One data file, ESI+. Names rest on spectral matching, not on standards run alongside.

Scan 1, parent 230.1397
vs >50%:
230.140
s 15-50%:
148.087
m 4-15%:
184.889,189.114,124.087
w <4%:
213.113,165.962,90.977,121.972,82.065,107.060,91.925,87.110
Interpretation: The ion is C12H16N5+. It comes off at 499 s.
Assigned peaks: 230.140: precursor; 213.113: C12H13N4+; 189.114: C10H13N4+; 148.087: C8H10N3+; 124.087: C6H10N3+; 107.060: C6H7N2+; 82.065: C5H8N+

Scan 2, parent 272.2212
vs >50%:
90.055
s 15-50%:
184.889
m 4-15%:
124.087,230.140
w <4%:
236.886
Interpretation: [M+H]+ of C15H29NO3; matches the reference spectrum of CCCCCCCCCCCC(=O)NC(C)C(=O)O. Chain isomers are possible. It comes off at 523 s.
Assigned peaks: 90.055: C3H8NO2+

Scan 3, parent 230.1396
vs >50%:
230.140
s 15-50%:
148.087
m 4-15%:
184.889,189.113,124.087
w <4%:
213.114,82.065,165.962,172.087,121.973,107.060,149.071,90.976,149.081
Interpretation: The ion is C12H16N5+. It comes off at 546 s.
Assigned peaks: 230.140: precursor; 213.114: C12H13N4+; 189.113: C10H13N4+; 172.087: C10H10N3+; 148.087: C8H10N3+; 124.087: C6H10N3+; 107.060: C6H7N2+; 82.065: C5H8N+

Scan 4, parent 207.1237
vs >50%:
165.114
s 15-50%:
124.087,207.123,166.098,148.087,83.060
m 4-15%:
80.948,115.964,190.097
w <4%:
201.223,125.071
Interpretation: The ion is C10H15N4O+. It comes off at 566 s.
Assigned peaks: 207.123: precursor; 190.097: C10H12N3O+; 166.098: C8H12N3O+; 165.114: C8H13N4+; 148.087: C8H10N3+; 124.087: C6H10N3+; 83.060: C4H7N2+

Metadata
MS platform: Q Exactive
Method: C18 RP UHPLC positive, Q Exactive
Run type: blank
Project: Neurogerm Core buffer-stored samples.
MassIVE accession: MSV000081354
